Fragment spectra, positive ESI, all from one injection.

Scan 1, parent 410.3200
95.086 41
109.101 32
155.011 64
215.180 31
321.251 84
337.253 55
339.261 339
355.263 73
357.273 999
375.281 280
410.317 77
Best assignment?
No annotation. Retention 333 s.

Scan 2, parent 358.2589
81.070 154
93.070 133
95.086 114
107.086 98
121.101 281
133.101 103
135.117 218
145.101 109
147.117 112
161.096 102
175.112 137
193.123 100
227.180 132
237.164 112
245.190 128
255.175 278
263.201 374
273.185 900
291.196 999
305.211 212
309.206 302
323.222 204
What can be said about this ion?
Likely formula C19H32O5 ([M+NH4]+, ion C19H36NO5+). (p = 0.94). Retention 336 s.
Annotated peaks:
- 81.070: C6H9+
- 93.070: C7H9+
- 95.086: C7H11+
- 107.086: C8H11+
- 121.101: C9H13+
- 133.101: C10H13+
- 135.117: C10H15+
- 145.101: C11H13+
- 147.117: C11H15+
- 161.096: C11H13O+
- 175.112: C12H15O+
- 193.123: C12H17O2+
- 227.180: C17H23+
- 245.190: C17H25O+
- 255.175: C18H23O+
- 263.201: C17H27O2+ loss of C2H9NO3
- 273.185: C18H25O2+ loss of CH11NO3
- 291.196: C18H27O3+ loss of CH9NO2
- 305.211: C19H29O3+ loss of 2 H2O + NH3
- 309.206: C18H29O4+ loss of CH7NO
- 323.222: C19H31O4+ loss of H2O + NH3

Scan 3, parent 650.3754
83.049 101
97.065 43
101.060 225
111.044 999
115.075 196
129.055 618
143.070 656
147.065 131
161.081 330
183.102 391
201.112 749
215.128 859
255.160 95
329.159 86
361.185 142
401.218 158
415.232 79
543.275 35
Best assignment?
Likely formula C31H52O13 ([M+NH4]+, ion C31H56NO13+). (p = 0.91). Retention 336 s.
Annotated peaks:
- 83.049: C5H7O+
- 97.065: C6H9O+
- 101.060: C5H9O2+
- 111.044: C6H7O2+
- 115.075: C6H11O2+
- 129.055: C6H9O3+
- 143.070: C7H11O3+
- 147.065: C6H11O4+
- 161.081: C7H13O4+
- 183.102: C10H15O3+
- 201.112: C10H17O4+
- 215.128: C11H19O4+
- 255.160: C14H23O4+
- 329.159: C16H25O7+
- 361.185: C17H29O8+
- 401.218: C20H33O8+
- 415.232: C21H35O8+

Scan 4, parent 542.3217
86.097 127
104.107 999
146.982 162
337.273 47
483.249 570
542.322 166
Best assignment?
Likely formula C26H50NO7P ([M+Na]+, ion C26H50NNaO7P+). Class: Glycerophospholipids. (p = 0.99). Retention 337 s.
Annotated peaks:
- 86.097: C5H12N+
- 104.107: C5H14NO+
- 146.982: C2H5NaO4P+
- 483.249: C23H41NaO7P+ loss of C3H9N
- 542.322: C26H50NNaO7P+ (precursor)

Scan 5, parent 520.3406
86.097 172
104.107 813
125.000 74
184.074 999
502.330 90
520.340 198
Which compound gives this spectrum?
Level 3: LPC 18:2 | C26H50NO7P | [M+H]+. Retention 340 s.
Annotated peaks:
- 86.097: C5H12N+
- 104.107: C5H14NO+
- 125.000: C2H6O4P+
- 184.074: C5H15NO4P+
- 502.330: C26H49NO6P+ loss of H2O
- 520.340: C26H51NO7P+ (precursor)

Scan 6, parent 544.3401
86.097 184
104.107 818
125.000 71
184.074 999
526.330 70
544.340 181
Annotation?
LPC 20:4, C28H50NO7P, [M+H]+; lysophosphatidylcholine by its class-specific fragments. Retention 342 s.
Annotated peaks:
- 86.097: C5H12N+
- 104.107: C5H14NO+
- 125.000: C2H6O4P+
- 184.074: C5H15NO4P+
- 526.330: C28H49NO6P+ loss of H2O
- 544.340: C28H51NO7P+ (precursor)

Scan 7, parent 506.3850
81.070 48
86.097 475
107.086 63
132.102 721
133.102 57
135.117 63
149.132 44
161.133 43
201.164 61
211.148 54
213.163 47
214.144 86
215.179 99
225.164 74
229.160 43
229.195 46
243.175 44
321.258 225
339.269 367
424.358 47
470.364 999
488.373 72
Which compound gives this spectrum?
Likely formula C30H51NO5 ([M+H]+, ion C30H52NO5+). Class: Steroids and steroid derivatives. (p = 0.99). Retention 344 s.
Annotated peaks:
- 81.070: C6H9+
- 86.097: C5H12N+
- 107.086: C8H11+
- 132.102: C6H14NO2+
- 133.102: C10H13+
- 135.117: C10H15+
- 149.132: C11H17+
- 161.133: C12H17+
- 201.164: C15H21+
- 211.148: C16H19+
- 213.163: C16H21+
- 214.144: C11H20NO3+
- 215.179: C16H23+
- 225.164: C17H21+
- 229.160: C16H21O+
- 229.195: C17H25+
- 243.175: C17H23O+
- 424.358: C29H46NO+ loss of CH6O4
- 470.364: C30H48NO3+ loss of 2 H2O
- 488.373: C30H50NO4+ loss of H2O
Chance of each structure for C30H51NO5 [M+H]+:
- leucinodeoxycholic acid, CC(C)CC(NC(=O)CCC(C)C1CCC2C3CCC4CC(O)CCC4(C)C3CC(O)C12C)C(=O)O, p=49%
- Ile-DCA, CCC(C)C(NC(=O)CCC(C)C1CCC2C3CCC4CC(O)CCC4(C)C3CC(O)C12C)C(=O)O, p=11%
- Leucine conjugated chenodeoxycholic acid, CC(C)CC(NC(=O)CCC(C)C1CCC2C3C(O)CC4CC(O)CCC4(C)C3CCC12C)C(=O)O, p=3%
- none of these, p=37%

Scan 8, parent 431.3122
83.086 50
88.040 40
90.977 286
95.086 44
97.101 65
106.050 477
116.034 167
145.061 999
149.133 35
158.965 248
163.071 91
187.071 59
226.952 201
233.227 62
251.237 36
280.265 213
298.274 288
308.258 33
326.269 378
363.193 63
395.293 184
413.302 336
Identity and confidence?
Likely formula C22H42N2O6 ([M+H]+, ion C22H43N2O6+). Class: Carboxylic acids and derivatives. (p = 0.99). Retention 355 s.
Annotated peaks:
- 83.086: C6H11+
- 88.040: C3H6NO2+
- 95.086: C7H11+
- 97.101: C7H13+
- 106.050: C3H8NO3+
- 116.034: C4H6NO3+
- 145.061: C5H9N2O3+
- 163.071: C5H11N2O4+
- 187.071: C7H11N2O4+
- 233.227: C17H29+
- 280.265: C18H34NO+
- 298.274: C18H36NO2+
- 326.269: C19H36NO3+
- 413.302: C22H41N2O5+ loss of H2O
Chance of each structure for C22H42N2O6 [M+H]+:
- N-3-hydroxy-13-methyl-hexadecanoyl glycyl-serine, CC(C)CCCCCCCCCCCC(O)CC(=O)NCC(=O)NC(CO)C(=O)O, p=30%
- CCCCCCCCCCCCCCC(O)CC(=O)NCC(=O)NC(CO)C(=O)O (in silico), p=3%
- CCCC(C)CCCCCCCCCC(O)CC(=O)NCC(=O)NC(CO)C(=O)O, p=3%
- none of these, p=64%

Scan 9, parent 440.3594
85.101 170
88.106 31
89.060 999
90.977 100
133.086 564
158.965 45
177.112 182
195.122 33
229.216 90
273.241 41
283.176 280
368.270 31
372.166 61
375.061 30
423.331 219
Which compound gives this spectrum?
Likely formula C22H46O7 ([M+NH4]+, ion C22H50NO7+). Class: Organooxygen compounds. (p = 0.97). Retention 357 s.
Annotated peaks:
- 85.101: C6H13+
- 89.060: C4H9O2+
- 133.086: C6H13O3+
- 177.112: C8H17O4+
- 229.216: C14H29O2+
- 283.176: C12H27O7+
- 423.331: C22H47O7+ loss of NH3
Chance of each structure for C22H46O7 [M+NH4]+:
- CCCCCCCCCCOCCOCCOCCOCCOCCOCCO, p=45%
- CC(C)CCCCCCCOCCOCCOCCOCCOCCOCCO, p=6%
- none of these, p=49%

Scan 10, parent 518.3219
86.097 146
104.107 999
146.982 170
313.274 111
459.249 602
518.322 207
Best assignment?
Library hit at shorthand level: LPC 16:0 | C24H50NO7P | [M+Na]+. Branching and the place of the chain on the backbone are not determined. (lysophosphatidylcholine). Retention 358 s.
Annotated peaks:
- 86.097: C5H12N+
- 104.107: C5H14NO+
- 146.982: C2H5NaO4P+
- 313.274: C19H37O3+
- 459.249: C21H41NaO7P+ loss of C3H9N
- 518.322: C24H50NNaO7P+ (precursor)

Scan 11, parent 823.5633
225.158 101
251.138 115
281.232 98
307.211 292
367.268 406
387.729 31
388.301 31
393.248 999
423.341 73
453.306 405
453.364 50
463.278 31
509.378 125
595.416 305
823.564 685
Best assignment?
No confident match or formula. Retention 361 s.

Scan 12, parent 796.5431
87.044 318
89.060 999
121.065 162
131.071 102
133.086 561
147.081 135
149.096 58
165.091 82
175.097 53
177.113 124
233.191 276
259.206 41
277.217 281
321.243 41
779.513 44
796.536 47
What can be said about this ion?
Likely formula C40H74O14 ([M+NH4]+, ion C40H78NO14+). Class: Benzene and substituted derivatives. (p = 0.97). Retention 363 s.
Annotated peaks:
- 87.044: C4H7O2+
- 89.060: C4H9O2+
- 121.065: C8H9O+
- 131.071: C6H11O3+
- 133.086: C6H13O3+
- 147.081: C10H11O+
- 149.096: C10H13O+
- 165.091: C10H13O2+
- 175.097: C8H15O4+
- 177.113: C8H17O4+
- 233.191: C16H25O+
- 259.206: C18H27O+
- 277.217: C18H29O2+
- 321.243: C20H33O3+
- 796.536: C40H78NO14+ (precursor)
Chance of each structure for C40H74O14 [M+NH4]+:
- Triton X-100.13, CC(C)(C)CC(C)(C)c1ccc(OCCOCCOCCOCCOCCOCCOCCOCCOCCOCCOCCOCCOCCO)cc1, p=48%
- CCCCCCCCc1ccc(OCCOCCOCCOCCOCCOCCOCCOCCOCCOCCOCCOCCOCCO)cc1, p=15%
- none of these, p=37%

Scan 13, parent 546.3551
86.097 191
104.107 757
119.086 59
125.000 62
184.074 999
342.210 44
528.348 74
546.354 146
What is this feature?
[M+H]+ of LPC 20:3, C28H52NO7P (rule-based lipid annotation). Double-bond position and branching are not determined. Retention 365 s.
Annotated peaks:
- 86.097: C5H12N+
- 104.107: C5H14NO+
- 119.086: C9H11+
- 125.000: C2H6O4P+
- 184.074: C5H15NO4P+
- 546.354: C28H53NO7P+ (precursor)

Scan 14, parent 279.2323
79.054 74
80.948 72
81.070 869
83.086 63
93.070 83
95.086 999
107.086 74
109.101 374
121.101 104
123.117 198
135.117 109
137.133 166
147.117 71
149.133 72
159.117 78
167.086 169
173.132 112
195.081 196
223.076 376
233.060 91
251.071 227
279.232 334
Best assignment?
The ion is C18H31O2+. (p = 1.00). Retention 366 s.
Annotated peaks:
- 79.054: C6H7+
- 81.070: C6H9+
- 83.086: C6H11+
- 93.070: C7H9+
- 95.086: C7H11+
- 107.086: C8H11+
- 109.101: C8H13+
- 121.101: C9H13+
- 123.117: C9H15+
- 135.117: C10H15+
- 137.133: C10H17+
- 147.117: C11H15+
- 149.133: C11H17+
- 279.232: C18H31O2+ (precursor)

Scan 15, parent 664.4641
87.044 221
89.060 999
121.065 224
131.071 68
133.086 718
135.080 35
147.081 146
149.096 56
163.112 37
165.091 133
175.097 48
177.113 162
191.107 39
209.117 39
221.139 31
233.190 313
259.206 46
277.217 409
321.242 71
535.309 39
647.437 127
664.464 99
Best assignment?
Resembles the [M+NH4]+ spectrum of Nonoxynol-9 (CCCCCCCCCc1ccc(OCCOCCOCCOCCOCCOCCOCCOCCOCCO)cc1, m/z 634.4525); the precursor differs by +CH2O. Likely C34H62O11, observed as [M+NH4]+. The link is tentative. Retention 367 s.
Annotated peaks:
- 87.044: C4H7O2+
- 89.060: C4H9O2+
- 121.065: C8H9O+
- 131.071: C6H11O3+
- 133.086: C6H13O3+
- 135.080: C9H11O+
- 147.081: C10H11O+
- 149.096: C10H13O+
- 163.112: C11H15O+
- 165.091: C10H13O2+
- 175.097: C8H15O4+
- 177.113: C8H17O4+
- 191.107: C12H15O2+
- 209.117: C12H17O3+
- 221.139: C10H21O5+
- 277.217: C18H29O2+
- 321.242: C20H33O3+
- 647.437: C34H63O11+ loss of NH3
- 664.464: C34H66NO11+ (precursor)

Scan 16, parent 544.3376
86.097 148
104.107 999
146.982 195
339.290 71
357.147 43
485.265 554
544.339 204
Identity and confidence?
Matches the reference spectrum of LPC 18:1: C26H52NO7P, ion [M+Na]+. Class: lysophosphatidylcholine. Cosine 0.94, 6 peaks. Retention 370 s.
Annotated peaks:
- 86.097: C5H12N+
- 104.107: C5H14NO+
- 146.982: C2H5NaO4P+
- 339.290: C21H39O3+
- 485.265: C23H43NaO7P+ loss of C3H9N
- 544.339: C26H52NNaO7P+ (precursor)

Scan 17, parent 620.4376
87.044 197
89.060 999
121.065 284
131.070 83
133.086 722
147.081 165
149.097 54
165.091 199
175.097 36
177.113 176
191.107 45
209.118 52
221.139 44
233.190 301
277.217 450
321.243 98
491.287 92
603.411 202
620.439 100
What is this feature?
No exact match. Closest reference: Nonoxynol-9, CCCCCCCCCc1ccc(OCCOCCOCCOCCOCCOCCOCCOCCOCCO)cc1 ([M+NH4]+ 634.4525), shifted by -14.0157 (-CH2). So [M+NH4]+ of C32H58O10. Most simply one CH2 fewer (demethylated form or lower homolog), position undetermined. Treat the relationship as a lead only. Retention 372 s.
Annotated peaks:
- 87.044: C4H7O2+
- 89.060: C4H9O2+
- 121.065: C8H9O+
- 131.070: C6H11O3+
- 133.086: C6H13O3+
- 147.081: C10H11O+
- 149.097: C10H13O+
- 165.091: C10H13O2+
- 175.097: C8H15O4+
- 177.113: C8H17O4+
- 191.107: C12H15O2+
- 209.118: C12H17O3+
- 221.139: C10H21O5+
- 233.190: C16H25O+
- 277.217: C18H29O2+
- 321.243: C20H33O3+
- 491.287: C24H43O10+
- 603.411: C32H59O10+ loss of NH3
- 620.439: C32H62NO10+ (precursor)

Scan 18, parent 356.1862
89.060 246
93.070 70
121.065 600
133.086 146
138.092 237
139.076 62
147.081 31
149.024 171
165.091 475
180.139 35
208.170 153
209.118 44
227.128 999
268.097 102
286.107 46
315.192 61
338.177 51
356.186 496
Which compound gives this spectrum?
The ion is C21H26NO4+. Class: Benzene and substituted derivatives. (p = 0.99). Retention 373 s.
Annotated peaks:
- 93.070: C7H9+
- 121.065: C8H9O+
- 138.092: C8H12NO+
- 139.076: C8H11O2+
- 149.024: C8H5O3+
- 165.091: C10H13O2+
- 208.170: C13H22NO+
- 209.118: C12H17O3+
- 227.128: C12H19O4+
- 268.097: C16H14NO3+ loss of C5H12O
- 286.107: C16H16NO4+ loss of C5H10
- 338.177: C21H24NO3+ loss of H2O
- 356.186: C21H26NO4+ (precursor)

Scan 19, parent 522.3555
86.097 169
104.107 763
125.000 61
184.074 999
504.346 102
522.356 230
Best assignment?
Lipid: LPC 18:1 (C26H52NO7P, [M+H]+). Retention 374 s.
Annotated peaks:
- 86.097: C5H12N+
- 104.107: C5H14NO+
- 125.000: C2H6O4P+
- 184.074: C5H15NO4P+
- 504.346: C26H51NO6P+ loss of H2O
- 522.356: C26H53NO7P+ (precursor)

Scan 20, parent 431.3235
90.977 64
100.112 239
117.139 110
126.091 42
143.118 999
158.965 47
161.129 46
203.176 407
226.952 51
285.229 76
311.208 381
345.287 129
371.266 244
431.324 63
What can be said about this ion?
Likely formula C21H42N4O5 ([M+H]+, ion C21H43N4O5+). (p = 0.99). Retention 375 s.
Annotated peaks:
- 100.112: C6H14N+
- 117.139: C6H17N2+
- 126.091: C7H12NO+
- 143.118: C7H15N2O+
- 161.129: C7H17N2O2+
- 203.176: C10H23N2O2+
- 285.229: C14H29N4O2+
- 345.287: C17H37N4O3+ loss of C4H6O2
- 371.266: C18H35N4O4+ loss of C3H8O
- 431.324: C21H43N4O5+ (precursor)

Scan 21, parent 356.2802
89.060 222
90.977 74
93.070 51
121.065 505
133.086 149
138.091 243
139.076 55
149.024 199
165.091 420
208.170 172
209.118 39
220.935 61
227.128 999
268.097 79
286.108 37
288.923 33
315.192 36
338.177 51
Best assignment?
The ion is C20H38NO4+. (p = 1.00). Retention 375 s.
Annotated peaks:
- 93.070: C7H9+
- 121.065: C8H9O+
- 139.076: C8H11O2+
- 165.091: C10H13O2+
- 208.170: C13H22NO+
- 227.128: C12H19O4+

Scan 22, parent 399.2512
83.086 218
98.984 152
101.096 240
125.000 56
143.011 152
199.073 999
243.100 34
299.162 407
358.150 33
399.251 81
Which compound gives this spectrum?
Level 2: Tri(butoxyethyl)phosphate | C18H39O7P | [M+H]+ | O=P(OCCOCCCC)(OCCOCCCC)OCCOCCCC. (Organic acids and derivatives > Organic phosphoric acids and derivatives). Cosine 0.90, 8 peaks. Retention 377 s.
Annotated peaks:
- 83.086: C6H11+
- 98.984: H4O4P+
- 101.096: C6H13O+ (piece *CCOCCCC)
- 125.000: C2H6O4P+
- 143.011: C2H8O5P+
- 199.073: C6H16O5P+
- 243.100: C8H20O6P+
- 299.162: C12H28O6P+ (piece *OP(=O)(OCCOCCCC)OCCOCCCC)
- 399.251: C18H40O7P+ (precursor)

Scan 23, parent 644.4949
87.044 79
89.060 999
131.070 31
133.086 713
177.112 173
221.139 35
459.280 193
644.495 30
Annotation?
Level 3: related to the [M+NH4]+ ion of Polidocanol, CCCCCCCCCCCCOCCOCCOCCOCCOCCOCCOCCOCCOCCO, with +C2H4O (+44.0262 Da). So [M+NH4]+ of C32H66O11. The link is tentative. Retention 381 s.
Annotated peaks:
- 87.044: C4H7O2+
- 89.060: C4H9O2+
- 131.070: C6H11O3+
- 133.086: C6H13O3+
- 177.112: C8H17O4+
- 221.139: C10H21O5+
- 459.280: C20H43O11+
- 644.495: C32H70NO11+ (precursor)

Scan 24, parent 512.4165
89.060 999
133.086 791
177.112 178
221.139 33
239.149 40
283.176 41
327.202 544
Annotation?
Likely formula C26H54O8 ([M+NH4]+, ion C26H58NO8+). Class: Organooxygen compounds. (p = 0.96). Retention 387 s.
Annotated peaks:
- 89.060: C4H9O2+
- 133.086: C6H13O3+
- 177.112: C8H17O4+
- 239.149: C10H23O6+
- 283.176: C12H27O7+
- 327.202: C14H31O8+
Chance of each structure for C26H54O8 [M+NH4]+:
- Dodecylheptaglycol, CCCCCCCCCCCCOCCOCCOCCOCCOCCOCCOCCO, p=30%
- CCCCCCCCCCC(C)OCCOCCOCCOCCOCCOCCOCCO (in silico), p=5%
- none of these, p=65%

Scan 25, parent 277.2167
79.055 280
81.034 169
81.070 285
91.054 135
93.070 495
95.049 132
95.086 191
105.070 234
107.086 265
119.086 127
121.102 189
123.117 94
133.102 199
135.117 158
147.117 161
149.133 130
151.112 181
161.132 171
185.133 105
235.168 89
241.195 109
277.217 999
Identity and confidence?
The ion is C18H29O2+. (p = 1.00). Retention 388 s.
Annotated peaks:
- 79.055: C6H7+
- 81.034: C5H5O+
- 81.070: C6H9+
- 91.054: C7H7+
- 93.070: C7H9+
- 95.049: C6H7O+
- 95.086: C7H11+
- 105.070: C8H9+
- 107.086: C8H11+
- 119.086: C9H11+
- 121.102: C9H13+
- 123.117: C9H15+
- 133.102: C10H13+
- 135.117: C10H15+
- 147.117: C11H15+
- 149.133: C11H17+
- 151.112: C10H15O+
- 161.132: C12H17+
- 241.195: C18H25+ loss of 2 H2O
- 277.217: C18H29O2+ (precursor)

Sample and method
Organism: Mus musculus
Mass spectrometer: Q Exactive
Study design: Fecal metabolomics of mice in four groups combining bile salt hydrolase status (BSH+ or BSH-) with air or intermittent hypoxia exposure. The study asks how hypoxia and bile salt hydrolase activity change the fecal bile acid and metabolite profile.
Material: feces
Dataset: IHCair BSH mouse fecal QE
